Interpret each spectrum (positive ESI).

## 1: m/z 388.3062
(81.0700 1); (83.0862 1); (85.0281 35) (C4H5O2+); (86.0302 1); (105.0686 1); (107.0867 1); (109.0990 2); (123.1109 1); (125.0962 2) (C8H13O+); (127.1103 1);
(131.0354 1); (133.1007 1); (144.1019 2) (C7H14NO2+); (172.1176 1); (191.1756 2); (197.0184 1); (209.1534 1); (209.1867 1); (225.0874 1); (227.2074 1);
(230.1405 1); (255.1594 1); (311.2225 16) (C18H31O4+ (C3H11NO lost)); (312.2214 2); (317.2201 1); (388.3072 100) (C21H42NO5+ precursor)
ID: Level 3: CAR 14:0;O | C21H41NO5 | [M+H]+. Only the carbons, unsaturation and extra oxygens of the chain are known. RT 3.8 min.

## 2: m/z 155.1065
(81.0330 5) (C5H5O+ (C4H10O lost)); (81.0706 3); (82.0342 2); (93.0703 3); (95.0482 9) (C6H7O+ (C3H8O lost)); (95.0840 6); (99.0431 3); (107.0831 3); (109.1011 100) (C8H13+ (CH2O2 lost)); (110.1052 4);
(113.0584 2); (119.0845 3); (137.0958 27) (C9H13O+ (H2O lost)); (155.1064 15) (C9H15O2+ precursor)
ID: Ion C9H15O2+, likely [M+H]+ of C9H14O2; structure open. RT 3.8 min.
Candidates for C9H14O2 [M+H]+, with the chance of each: 2-nonen-4-olide, CCCCCC1C=CC(=O)O1 (0.43); 2-butan-2-yl-2,3-dihydropyran-6-one, CCC(C)C1CC=CC(=O)O1 (0.05); 2-butyl-3-methyl-2H-furan-5-one, CCCCC1OC(=O)C=C1C (0.03); not listed (0.49)

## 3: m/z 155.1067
(81.0689 6) (C6H9+ (C3H6O2 lost)); (93.0698 3); (95.0478 4); (95.0857 13) (C7H11+ (C2H4O2 lost)); (99.0438 3); (109.1012 100) (C8H13+ (CH2O2 lost)); (110.1044 5); (127.1104 4); (137.0955 24) (C9H13O+ (H2O lost)); (139.1104 2);
(155.1076 15) (C9H15O2+ precursor)
ID: Ion C9H15O2+, likely [M+H]+ of C9H14O2; structure open. RT 3.8 min.
Candidates for C9H14O2 [M+H]+, with the chance of each: 2-nonen-4-olide, CCCCCC1C=CC(=O)O1 (0.43); 2-butan-2-yl-2,3-dihydropyran-6-one, CCC(C)C1CC=CC(=O)O1 (0.05); 2-butyl-3-methyl-2H-furan-5-one, CCCCC1OC(=O)C=C1C (0.03); not listed (0.49)

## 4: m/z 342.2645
(85.0281 69) (C4H5O2+); (86.0329 2); (97.0657 1); (105.0344 2); (107.0491 7) (C7H7O+); (121.1025 2); (133.0646 2); (144.1038 3); (149.0637 2); (163.0758 11) (C10H11O2+ (C9H25NO2 lost));
(163.1498 6); (181.1579 2); (240.2332 32) (C15H30NO+ (C4H6O3 lost)); (241.2372 6); (283.1924 14); (284.1908 2); (342.2658 100) (C19H36NO4+ precursor)
ID: Composition C19H36NO4+; not identified further. Likely class: Fatty Acyls. RT 3.9 min.

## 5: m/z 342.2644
(83.0850 2); (85.0281 83) (C4H5O2+); (86.0293 2); (95.0835 4); (105.0318 9); (105.0745 2); (106.0322 2); (107.0495 3); (107.0874 2); (109.1029 2);
(111.0832 2); (133.0648 3); (144.1044 3); (149.0598 2); (163.0765 12); (163.1475 7) (C12H19+ (C7H17NO4 lost)); (181.1593 3) (C12H21O+ (C7H15NO3 lost)); (195.1866 2); (200.1695 2); (209.1857 2);
(240.2324 26) (C15H30NO+ (C4H6O3 lost)); (241.2341 4); (242.2400 3); (283.0960 2); (283.1917 11); (284.1946 2); (340.2291 3); (342.2649 100) (C19H36NO4+ precursor)
ID: Composition C19H36NO4+; not identified further. Likely class: Fatty Acyls. RT 3.9 min.

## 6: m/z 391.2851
(81.0685 4); (95.0861 4); (105.0693 6) (C8H9+); (107.0856 6) (C8H11+); (119.0835 7); (121.1007 4) (C9H13+); (131.0855 9) (C10H11+); (133.1012 7) (C10H13+); (143.0838 3); (145.1012 5) (C11H13+);
(147.1180 8); (157.1012 4) (C12H13+); (159.1186 4); (161.1363 4); (171.1159 9) (C13H15+); (199.1482 7) (C15H19+ (C9H20O4 lost)); (207.1296 3); (211.1461 3); (213.1639 8) (C16H21+ (C8H18O4 lost)); (239.1791 4);
(245.1521 4); (247.1753 3); (309.2513 3); (337.2564 5); (355.2632 100) (C24H35O2+ (2 H2O lost)); (356.2624 17); (357.2712 4); (373.2735 14) (C24H37O3+ (H2O lost))
ID: Composition C24H39O4+; not identified further. Likely class: Steroids and steroid derivatives. RT 4.0 min.

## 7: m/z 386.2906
(79.0534 2) (C6H7+); (81.0694 7) (C6H9+); (82.0732 1); (83.0850 3) (C6H11+); (85.0272 3); (85.0653 1) (C5H9O+); (85.1018 1) (C6H13+); (87.0779 1); (93.0708 1) (C7H9+); (95.0852 21) (C7H11+);
(96.0894 2); (97.1010 2) (C7H13+); (109.1017 14) (C8H13+); (110.1045 1); (121.0660 2); (123.1173 4) (C9H15+); (129.0644 1); (129.0792 1); (144.1025 2) (C7H14NO2+); (145.0498 2) (C6H9O4+);
(145.1058 1); (165.1618 6); (183.1741 15) (C12H23O+); (184.1807 2); (249.1486 1); (264.1677 1); (327.2161 4) (C18H31O5+ (C3H9N lost)); (386.2905 100) (C21H40NO5+ precursor)
ID: Composition C21H40NO5+; not identified further. RT 4.0 min.

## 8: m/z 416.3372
(81.0699 1); (85.0280 31) (C4H5O2+); (85.0987 1); (86.0330 1); (95.0843 2); (107.0860 2) (C8H11+); (123.0827 1); (124.1142 1); (125.0957 1); (129.0788 1);
(135.1199 1); (136.1204 1); (143.1074 1); (144.1014 3) (C7H14NO2+); (159.1147 1); (174.0779 1); (174.1202 1); (219.2141 1); (237.2190 2); (245.1358 1);
(271.2303 1); (339.2538 10) (C20H35O4+ (C3H11NO lost)); (340.2561 1); (341.2616 1); (399.2318 2); (414.2619 1); (414.3223 11); (416.3381 100) (C23H46NO5+ precursor)
ID: Fragments are those of a acylcarnitine. Mass fits CAR 16:0;O, C23H45NO5, as [M+H]+. The places of the oxygens and of any double bond are not determined. RT 4.1 min.

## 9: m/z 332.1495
(75.0033 4); (91.0542 5) (C7H7+); (95.0831 3); (99.0811 3); (105.0334 11) (C7H5O+); (107.0781 3); (109.1017 6) (C8H13+); (119.0826 3); (129.0510 3); (133.1092 4);
(149.0592 100) (C9H9O2+ (C9H13NO3 lost)); (149.1317 4) (C11H17+ (C7H5NO5 lost)); (150.0639 11); (151.0062 3); (151.0744 3); (155.1080 4); (165.1288 3); (167.0562 3); (225.0668 4); (233.0698 3);
(237.1133 3); (242.0631 3); (247.0991 3); (250.1558 4); (266.1104 3); (270.9166 3); (291.0452 4); (325.1641 3)
ID: Composition C18H22NO5+; not identified further. RT 4.2 min.

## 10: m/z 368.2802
(79.0553 1); (81.0687 3); (85.0281 50) (C4H5O2+); (86.0310 2); (95.0864 2) (C7H11+); (97.1000 1); (107.0841 1); (109.1009 2) (C8H13+); (123.1176 3) (C9H15+); (144.1011 4) (C7H14NO2+);
(157.0491 2) (C7H9O4+); (163.1496 2); (165.1646 1); (189.1641 5) (C14H21+ (C7H17NO4 lost)); (207.1756 5); (309.2109 4); (366.1400 3); (368.2812 100) (C21H38NO4+ precursor)
ID: Composition C21H38NO4+; not identified further. Likely class: Fatty Acyls. RT 4.2 min.

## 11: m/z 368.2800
(79.0575 2); (81.0701 3) (C6H9+); (85.0282 65) (C4H5O2+); (86.0312 4); (93.0692 6) (C7H9+); (97.0627 2); (105.0231 2); (109.9242 2); (117.0727 2); (126.0149 2);
(129.0787 2); (144.1025 4) (C7H14NO2+); (145.0975 2); (154.0757 2); (163.0770 2); (165.1627 2); (170.1185 2); (174.1441 2); (189.1644 7) (C14H21+ (C7H17NO4 lost)); (207.1790 2);
(214.0480 2); (218.1725 3); (237.1476 2); (258.1367 2); (266.1730 2); (309.2025 7); (366.1388 11); (368.2789 100) (C21H38NO4+ precursor)
ID: Composition C21H38NO4+; not identified further. Likely class: Fatty Acyls. RT 4.2 min.

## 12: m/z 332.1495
(79.0573 3); (85.0649 6) (C5H9O+); (93.0702 4); (98.9849 46); (105.0333 26) (C7H5O+); (106.0369 4); (112.9910 3); (121.0655 7) (C8H9O+); (122.0985 4); (123.0822 5);
(134.0625 5); (142.1567 4); (149.0595 100) (C9H9O2+ (C9H13NO3 lost)); (150.0612 14); (163.1128 4); (167.1095 4); (169.1215 4) (C10H17O2+ (C8H5NO3 lost)); (174.9975 4); (176.9886 9); (193.0964 3);
(205.1584 5); (210.9315 3); (223.0435 4); (242.1585 4); (261.2254 4); (296.2333 5); (303.1621 4); (330.2083 12)
ID: Composition C18H22NO5+; not identified further. RT 4.3 min.

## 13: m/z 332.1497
(77.0374 6); (84.9586 3); (105.0325 14); (109.1008 3); (126.0916 2); (131.0878 5); (140.0132 4); (149.0601 100) (C9H9O2+ (C9H13NO3 lost)); (150.1188 3); (156.9953 3);
(168.1160 3); (172.9955 3); (184.1040 3); (185.0405 3); (186.0965 3); (205.0396 3); (215.0194 3); (222.1093 4); (233.1006 3); (250.1030 4);
(265.7104 3); (269.1456 3); (274.9806 3); (293.6778 4); (295.0620 3); (314.1230 3); (325.1840 3); (330.2013 14)
ID: Composition C18H22NO5+; not identified further. RT 4.4 min.

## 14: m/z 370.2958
(81.0712 2); (85.0281 53) (C4H5O2+); (86.0318 3); (95.0830 1); (109.0991 1); (121.1007 3) (C9H13+); (144.1023 2); (209.1918 5); (311.2214 11) (C18H31O4+ (C3H9N lost)); (312.2242 1);
(370.2971 100) (C21H40NO4+ precursor)
ID: [M+H]+ of CAR 14:1, C21H39NO4 (rule-based lipid annotation). Double-bond position and branching are not determined. RT 4.4 min.

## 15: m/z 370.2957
(85.0280 58) (C4H5O2+); (86.0328 1); (95.0860 1); (121.1010 2); (144.1026 3) (C7H14NO2+); (191.1789 3) (C14H23+ (C7H17NO4 lost)); (209.1909 3) (C14H25O+ (C7H15NO3 lost)); (311.2236 12); (312.2248 3); (370.2964 100) (C21H40NO4+ precursor)
ID: Lipid: CAR 14:1 (C21H39NO4, [M+H]+). RT 4.5 min.

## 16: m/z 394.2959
(79.0540 3) (C6H7+); (81.0701 5) (C6H9+); (85.0276 38) (C4H5O2+); (86.0290 3); (95.0865 2); (97.0999 3); (99.0445 3) (C5H7O2+); (107.0855 12) (C8H11+); (109.0986 3); (119.0858 5) (C9H11+);
(121.1051 2); (125.0967 3) (C8H13O+); (135.1190 3); (137.1253 2); (144.1022 5) (C7H14NO2+); (149.0968 3) (C10H13O+); (149.1310 3); (157.0491 5) (C7H9O4+); (163.0709 2); (191.1792 6) (C14H23+);
(211.0974 2) (C11H15O4+ (C12H25N lost)); (215.1827 7); (233.1889 2); (239.1252 2); (333.2046 2); (369.1978 3); (392.2899 3); (394.2957 100) (C23H40NO4+ precursor)
ID: Composition C23H40NO4+; not identified further. Likely class: Fatty Acyls. RT 4.5 min.

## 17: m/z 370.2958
(85.0281 49) (C4H5O2+); (86.0319 2); (109.1005 1); (121.1012 2); (144.1011 3) (C7H14NO2+); (191.1788 3) (C14H23+ (C7H17NO4 lost)); (209.1902 2) (C14H25O+ (C7H15NO3 lost)); (268.2633 2); (311.2223 12) (C18H31O4+ (C3H9N lost)); (312.2272 2);
(370.2961 100) (C21H40NO4+ precursor)
ID: [M+H]+ of CAR 14:1, C21H39NO4 (rule-based lipid annotation). Double-bond position and branching are not determined. RT 4.5 min.

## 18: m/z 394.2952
(79.0540 5) (C6H7+); (83.0840 5); (85.0282 60) (C4H5O2+); (87.0294 3); (93.0688 14); (99.0797 5) (C6H11O+); (107.0855 4) (C8H11+); (115.0494 3); (121.0984 6); (144.1008 8);
(147.0851 5); (157.0517 5); (181.0838 3); (187.1320 3) (C10H19O3+); (191.1810 4); (203.1826 6); (216.1152 3); (223.0967 4) (C12H15O4+ (C11H25N lost)); (233.1911 4); (251.1887 4);
(253.0520 3); (261.1803 6); (279.2033 4); (333.2036 6); (335.2264 5); (392.2513 5); (392.2817 12); (394.2947 100) (C23H40NO4+ precursor)
ID: Composition C23H40NO4+; not identified further. Likely class: Fatty Acyls. RT 4.5 min.

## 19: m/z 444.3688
(81.0709 3); (85.0273 27); (97.1021 2) (C7H13+); (109.1009 3) (C8H13+); (122.0301 2); (131.0620 2); (132.1059 3); (135.1158 3) (C10H15+); (144.1009 3); (146.0453 2) (C5H8NO4+);
(146.0942 2); (171.1163 2) (C13H15+); (184.1103 2); (190.1191 3); (209.1606 2); (213.1052 2); (233.0785 2); (262.1072 2); (265.1824 2); (342.0702 2);
(351.1956 2); (354.1980 2); (365.6642 2); (367.2883 9); (368.3026 2); (387.1100 2); (395.2282 2); (444.3712 100) (C25H50NO5+ precursor)
ID: [M+H]+ of CAR 18:0;O, C25H49NO5 (rule-based lipid annotation). RT 4.5 min.

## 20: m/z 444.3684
(81.0677 1); (85.0282 47) (C4H5O2+); (86.0329 3); (91.0544 2); (93.0678 2); (121.1007 2); (125.0941 2); (129.0754 1); (135.1153 5); (144.1019 3) (C7H14NO2+);
(179.0015 1); (211.0694 1); (237.0676 1); (240.1849 1); (241.1320 1); (266.2657 1); (269.1846 1); (297.1861 1); (298.2176 1); (362.2007 1);
(367.2850 6) (C22H39O4+ (C3H11NO lost)); (368.2888 2); (369.1926 1); (381.2688 1); (387.1982 1); (427.2709 2); (442.2288 1); (444.3689 100) (C25H50NO5+ precursor)
ID: Fragments are those of a acylcarnitine. Mass fits CAR 18:0;O, C25H49NO5, as [M+H]+. RT 4.6 min.

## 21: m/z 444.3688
(79.0504 1); (83.0894 2); (85.0280 42) (C4H5O2+); (86.0342 2); (95.0847 3) (C7H11+); (97.0987 2); (123.1149 2); (127.1478 1); (143.0702 1); (144.1008 4);
(155.1112 1); (179.1599 2); (185.0994 2); (191.1144 1); (199.0590 1); (211.1014 2); (247.0813 2); (260.0791 2); (267.0880 2); (269.1706 2);
(311.2245 2); (353.2465 2); (367.2838 6) (C22H39O4+ (C3H11NO lost)); (369.1505 1); (369.1972 2); (375.7080 1); (389.2273 1); (444.3705 100) (C25H50NO5+ precursor)
ID: Lipid: CAR 18:0;O (C25H49NO5, [M+H]+). Only the carbons, unsaturation and extra oxygens of the chain are known. RT 4.6 min.

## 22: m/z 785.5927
(81.0688 3); (95.0831 2); (119.0855 3); (121.1006 3); (133.0998 4); (135.1161 6) (C10H15+); (147.1183 3); (149.1321 6) (C11H17+); (159.1181 3); (161.1331 10) (C12H17+);
(163.1479 3); (167.1064 2); (175.1485 3); (181.1213 2); (189.1629 2); (195.1357 3); (201.1641 4); (215.1797 3); (243.2167 3); (247.1656 3);
(249.1841 3); (275.2039 3); (339.2717 4); (340.2745 2); (357.2795 100) (C24H37O2+); (358.2834 27); (359.2792 4) (C20H39O5+); (375.2841 6)
ID: Composition C48H81O8+; not identified further. Likely class: Steroids and steroid derivatives. RT 4.6 min.
Candidates for C24H40O4 [2M+H]+, with the chance of each: ChenoDeoxyCholic acid, CC(CCC(=O)O)C1CCC2C3C(O)CC4CC(O)CCC4(C)C3CCC12C (0.30); Hyodeoxycholic acid, CC(CCC(=O)O)C1CCC2C3CC(O)C4CC(O)CCC4(C)C3CCC12C (0.06); not listed (0.64)

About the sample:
Species: Homo sapiens
Mass spectrometer: maXis
Preparation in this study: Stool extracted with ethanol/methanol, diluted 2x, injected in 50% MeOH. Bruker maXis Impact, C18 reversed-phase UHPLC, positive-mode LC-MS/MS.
This injection: treatment: antibiotic use within <1 week; clinical group: vaginal birth; extract: 90% EtOH; material: stool
Title: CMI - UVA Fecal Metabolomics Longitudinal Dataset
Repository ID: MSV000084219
